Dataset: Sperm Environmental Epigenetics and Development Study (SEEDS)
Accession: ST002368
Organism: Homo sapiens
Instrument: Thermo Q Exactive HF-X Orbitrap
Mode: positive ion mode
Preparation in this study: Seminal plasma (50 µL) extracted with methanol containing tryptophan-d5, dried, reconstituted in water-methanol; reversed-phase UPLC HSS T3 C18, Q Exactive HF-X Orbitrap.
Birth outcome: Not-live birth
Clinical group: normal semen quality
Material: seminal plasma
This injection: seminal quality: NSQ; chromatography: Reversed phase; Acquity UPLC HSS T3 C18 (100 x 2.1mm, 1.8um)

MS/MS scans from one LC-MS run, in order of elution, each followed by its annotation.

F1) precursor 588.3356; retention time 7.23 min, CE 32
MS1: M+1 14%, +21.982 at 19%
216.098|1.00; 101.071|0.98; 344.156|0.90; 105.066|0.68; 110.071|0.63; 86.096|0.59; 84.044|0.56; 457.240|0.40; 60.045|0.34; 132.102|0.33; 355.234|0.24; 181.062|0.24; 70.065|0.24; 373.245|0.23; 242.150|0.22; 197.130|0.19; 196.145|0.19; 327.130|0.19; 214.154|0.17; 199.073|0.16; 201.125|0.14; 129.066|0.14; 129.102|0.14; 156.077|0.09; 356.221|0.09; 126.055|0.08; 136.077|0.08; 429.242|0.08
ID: Ion C25H46N7O9+, likely [M+H]+ of C25H45N7O9; structure open. Class: Carboxylic acids and derivatives.
Annotated peaks: 60.045 = C2H6NO+ | 70.065 = C4H8N+ | 84.044 = C4H6NO+ | 86.096 = C5H12N+ | 101.071 = C4H9N2O+ | 105.066 = C3H9N2O2+ | 110.071 = C5H8N3+ | 126.055 = C6H8NO2+ | 129.066 = C5H9N2O2+ | 129.102 = C6H13N2O+ | 132.102 = C6H14NO2+ | 136.077 = C8H10NO+ | 156.077 = C6H10N3O2+ | 181.062 = C8H9N2O3+ | 196.145 = C10H18N3O+ | 199.073 = C9H7N6+ | 216.098 = C8H14N3O4+ | 242.150 = C11H20N3O3+ | 327.130 = C13H19N4O6+ | 344.156 = C13H22N5O6+ | 373.245 = C17H33N4O5+ | 457.240 = C19H33N6O7+ (C6H13NO2 lost)

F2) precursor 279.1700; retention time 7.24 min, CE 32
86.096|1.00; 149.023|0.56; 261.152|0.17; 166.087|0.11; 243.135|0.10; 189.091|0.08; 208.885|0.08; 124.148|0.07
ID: Ion C15H23N2O3+, likely [M+H]+ of C15H22N2O3; structure open. Class: Carboxylic acids and derivatives.
Annotated peaks: 86.096 = C5H12N+ (C10H11NO3 lost) | 149.023 = C8H5O3+ (C7H18N2 lost) | 166.087 = C9H12NO2+ (C6H11NO lost) | 189.091 = C12H13O2+ (C3H10N2O lost)
Chance of each structure for C15H22N2O3 [M+H]+: H-Ile-Phe, CCC(C)C(N)C(=O)NC(Cc1ccccc1)C(=O)O: 0.17 | H-Leu-Phe-OH, CC(C)CC(N)C(=O)NC(Cc1ccccc1)C(=O)O: 0.06 | other: 0.77

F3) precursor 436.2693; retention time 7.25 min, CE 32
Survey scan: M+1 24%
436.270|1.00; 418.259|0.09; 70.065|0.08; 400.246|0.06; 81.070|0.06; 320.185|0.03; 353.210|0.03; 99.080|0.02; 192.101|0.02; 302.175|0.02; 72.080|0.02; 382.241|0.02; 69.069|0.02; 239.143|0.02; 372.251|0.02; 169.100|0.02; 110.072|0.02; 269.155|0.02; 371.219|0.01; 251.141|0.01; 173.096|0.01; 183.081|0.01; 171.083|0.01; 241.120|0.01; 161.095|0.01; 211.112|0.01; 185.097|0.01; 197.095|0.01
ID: Ion formula C24H38NO6+; adduct and structure open.
Annotated peaks: 69.069 = C5H9+ | 70.065 = C4H8N+ | 72.080 = C4H10N+ | 81.070 = C6H9+ | 99.080 = C6H11O+ | 169.100 = C13H13+ | 173.096 = C12H13O+ | 183.081 = C13H11O+ | 185.097 = C13H13O+ | 197.095 = C14H13O+ | 211.112 = C15H15O+ | 239.143 = C17H19O+ (C7H19NO5 lost) | 302.175 = C18H24NO3+ (C6H14O3 lost) | 320.185 = C18H26NO4+ (C6H12O2 lost) | 418.259 = C24H36NO5+ (H2O lost) | 436.270 = precursor

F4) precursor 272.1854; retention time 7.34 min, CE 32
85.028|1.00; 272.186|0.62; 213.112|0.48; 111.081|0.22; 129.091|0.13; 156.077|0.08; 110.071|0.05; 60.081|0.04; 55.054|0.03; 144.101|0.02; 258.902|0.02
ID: Ion formula C14H26NO4+; adduct and structure open. Class: Fatty Acyls.
Annotated peaks: 85.028 = C4H5O2+ (C10H21NO2 lost) | 111.081 = C7H11O+ (C7H15NO3 lost) | 129.091 = C7H13O2+ (C7H13NO2 lost) | 213.112 = C11H17O4+ (C3H9N lost) | 272.186 = precursor

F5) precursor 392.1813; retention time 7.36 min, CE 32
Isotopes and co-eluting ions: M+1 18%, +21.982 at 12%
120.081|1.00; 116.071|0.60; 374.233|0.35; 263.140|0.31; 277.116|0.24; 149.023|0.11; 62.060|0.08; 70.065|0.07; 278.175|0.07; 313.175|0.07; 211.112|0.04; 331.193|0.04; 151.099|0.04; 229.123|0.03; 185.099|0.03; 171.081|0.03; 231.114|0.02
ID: Ion C19H26N3O6+, likely [M+H]+ of C19H25N3O6; structure open.
Annotated peaks: 62.060 = C2H8NO+ | 70.065 = C4H8N+ | 116.071 = C5H10NO2+ | 120.081 = C8H10N+ | 149.023 = C8H5O3+ | 263.140 = C14H19N2O3+ (C5H7NO3 lost) | 278.175 = C16H24NO3+ (C3H2N2O3 lost)
Chance of each structure for C19H25N3O6 [M+H]+: NC(CCC(=O)NC(Cc1ccccc1)C(=O)N1CCCC1C(=O)O)C(=O)O (in silico): 0.20 | other: 0.80

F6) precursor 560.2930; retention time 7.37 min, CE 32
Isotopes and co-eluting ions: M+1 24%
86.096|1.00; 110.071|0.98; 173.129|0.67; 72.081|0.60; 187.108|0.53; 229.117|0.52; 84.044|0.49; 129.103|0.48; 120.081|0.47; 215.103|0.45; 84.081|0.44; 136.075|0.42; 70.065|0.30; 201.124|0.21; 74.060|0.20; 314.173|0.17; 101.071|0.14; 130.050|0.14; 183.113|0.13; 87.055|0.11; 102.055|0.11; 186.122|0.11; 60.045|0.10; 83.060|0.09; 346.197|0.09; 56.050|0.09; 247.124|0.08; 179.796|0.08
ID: Ion C24H42N5O10+, likely [M+H]+ of C24H41N5O10; structure open.
Annotated peaks: 56.050 = C3H6N+ | 60.045 = C2H6NO+ | 70.065 = C4H8N+ | 72.081 = C4H10N+ | 74.060 = C3H8NO+ | 83.060 = C4H7N2+ | 84.044 = C4H6NO+ | 84.081 = C5H10N+ | 86.096 = C5H12N+ | 87.055 = C3H7N2O+ | 101.071 = C4H9N2O+ | 102.055 = C4H8NO2+ | 110.071 = C5H8N3+ | 120.081 = C8H10N+ | 129.103 = C6H13N2O+ | 130.050 = C5H8NO3+ | 136.075 = C8H10NO+ | 173.129 = C8H17N2O2+ | 183.113 = C9H15N2O2+ | 187.108 = C8H15N2O3+ | 201.124 = C9H17N2O3+ | 215.103 = C9H15N2O4+ | 314.173 = C16H26O6+• | 346.197 = C15H28N3O6+

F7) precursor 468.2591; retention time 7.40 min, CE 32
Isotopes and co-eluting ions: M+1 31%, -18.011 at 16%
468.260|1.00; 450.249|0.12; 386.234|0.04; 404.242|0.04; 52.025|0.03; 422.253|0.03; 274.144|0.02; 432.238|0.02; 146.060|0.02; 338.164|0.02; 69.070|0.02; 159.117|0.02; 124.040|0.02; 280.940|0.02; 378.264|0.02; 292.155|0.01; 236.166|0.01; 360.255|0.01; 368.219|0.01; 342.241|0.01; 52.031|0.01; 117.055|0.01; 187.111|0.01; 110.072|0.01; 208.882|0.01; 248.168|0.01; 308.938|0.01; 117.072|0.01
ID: Tentative composition C24H38NO8+.
Annotated peaks: 69.070 = C5H9+ | 117.055 = C5H9O3+ | 124.040 = C6H6NO2+ | 146.060 = C9H8NO+ | 159.117 = C12H15+ | 187.111 = C13H15O+ | 236.166 = C14H22NO2+ | 274.144 = C16H20NO3+ (C8H18O5 lost) | 292.155 = C16H22NO4+ (C8H16O4 lost) | 360.255 = C22H34NO3+ (C2H4O5 lost) | 368.219 = C20H32O6+• | 378.264 = C22H36NO4+ (C2H2O4 lost) | 386.234 = C23H32NO4+ (CH6O4 lost) | 404.242 = C23H34NO5+ (CH2O2 + H2O lost) | 422.253 = C23H36NO6+ (CH2O2 lost) | 432.238 = C24H34NO6+ (2 H2O lost) | 450.249 = C24H36NO7+ (H2O lost) | 468.260 = precursor

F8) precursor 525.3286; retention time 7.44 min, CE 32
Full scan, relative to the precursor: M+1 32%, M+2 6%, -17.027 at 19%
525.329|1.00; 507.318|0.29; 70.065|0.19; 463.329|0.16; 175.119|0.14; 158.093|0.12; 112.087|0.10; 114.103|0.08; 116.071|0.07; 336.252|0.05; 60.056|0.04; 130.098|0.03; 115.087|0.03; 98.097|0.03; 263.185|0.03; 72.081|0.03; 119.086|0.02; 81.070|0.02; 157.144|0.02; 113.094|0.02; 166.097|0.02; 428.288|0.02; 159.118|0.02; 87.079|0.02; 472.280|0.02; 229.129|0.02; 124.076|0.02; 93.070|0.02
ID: Ion C26H45N4O7+, likely [M+H]+ of C26H44N4O7; structure open.
Annotated peaks: 70.065 = C4H8N+ | 72.081 = C4H10N+ | 81.070 = C6H9+ | 93.070 = C7H9+ | 98.097 = C6H12N+ | 112.087 = C5H10N3+ | 114.103 = C5H12N3+ | 115.087 = C5H11N2O+ | 116.071 = C5H10NO2+ | 119.086 = C9H11+ | 124.076 = C7H10NO+ | 130.098 = C5H12N3O+ | 158.093 = C6H12N3O2+ | 159.118 = C12H15+ | 166.097 = C8H12N3O+ | 175.119 = C6H15N4O2+ | 229.129 = C9H17N4O3+ | 263.185 = C13H27O5+ | 463.329 = C25H43N4O4+ (CH2O3 lost) | 472.280 = C26H38N3O5+ (2 H2O + NH3 lost) | 507.318 = C26H43N4O6+ (H2O lost) | 525.329 = precursor

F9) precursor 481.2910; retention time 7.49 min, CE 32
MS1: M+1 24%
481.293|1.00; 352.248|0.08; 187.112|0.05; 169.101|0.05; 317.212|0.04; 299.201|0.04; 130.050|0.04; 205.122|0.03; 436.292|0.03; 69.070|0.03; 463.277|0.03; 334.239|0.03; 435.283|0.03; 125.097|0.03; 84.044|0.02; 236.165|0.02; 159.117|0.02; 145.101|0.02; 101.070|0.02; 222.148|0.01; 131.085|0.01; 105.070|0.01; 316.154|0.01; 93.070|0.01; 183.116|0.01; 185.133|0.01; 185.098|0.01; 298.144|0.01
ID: Ion formula C25H41N2O7+; adduct and structure open.
Annotated peaks: 69.070 = C5H9+ | 84.044 = C4H6NO+ | 93.070 = C7H9+ | 101.070 = C4H9N2O+ | 105.070 = C8H9+ | 125.097 = C8H13O+ | 130.050 = C5H8NO3+ | 131.085 = C10H11+ | 145.101 = C11H13+ | 159.117 = C12H15+ | 169.101 = C13H13+ | 185.133 = C14H17+ | 187.112 = C13H15O+ | 205.122 = C13H17O2+ | 222.148 = C13H20NO2+ | 236.165 = C14H22NO2+ | 299.201 = C20H27O2+ (C5H14N2O5 lost) | 317.212 = C20H29O3+ (C5H12N2O4 lost) | 334.239 = C20H32NO3+ (C5H9NO4 lost) | 352.248 = C20H34NO4+ (C5H7NO3 lost) | 481.293 = precursor

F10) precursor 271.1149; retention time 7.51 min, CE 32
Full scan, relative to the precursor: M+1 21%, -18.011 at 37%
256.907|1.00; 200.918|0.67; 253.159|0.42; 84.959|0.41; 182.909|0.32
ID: Unassigned.

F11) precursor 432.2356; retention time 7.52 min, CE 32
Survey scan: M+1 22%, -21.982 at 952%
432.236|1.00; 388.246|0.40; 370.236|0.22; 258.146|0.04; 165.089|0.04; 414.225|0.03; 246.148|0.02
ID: Ion C22H35NNaO6+, likely [M+Na]+ of C22H35NO6; structure open.
Annotated peaks: 165.089 = C8H14NaO2+ | 258.146 = C14H21NNaO2+ (C8H14O4 lost) | 370.236 = C21H33NNaO3+ (CH2O3 lost) | 388.246 = C21H35NNaO4+ (CO2 lost) | 414.225 = C22H33NNaO5+ (H2O lost) | 432.236 = precursor

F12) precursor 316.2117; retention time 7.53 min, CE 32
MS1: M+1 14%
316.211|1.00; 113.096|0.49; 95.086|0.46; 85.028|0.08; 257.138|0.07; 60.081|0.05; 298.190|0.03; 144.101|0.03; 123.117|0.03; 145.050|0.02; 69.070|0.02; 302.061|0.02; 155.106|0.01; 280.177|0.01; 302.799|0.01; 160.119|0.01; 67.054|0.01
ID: Ion C16H30NO5+, likely [M+H]+ of C16H29NO5; structure open.
Annotated peaks: 60.081 = C3H10N+ | 85.028 = C4H5O2+ | 95.086 = C7H11+ | 113.096 = C7H13O+ | 123.117 = C9H15+ (C7H15NO5 lost) | 144.101 = C7H14NO2+ (C9H16O3 lost) | 145.050 = C6H9O4+ (C10H21NO lost) | 257.138 = C13H21O5+ (C3H9N lost) | 316.211 = precursor
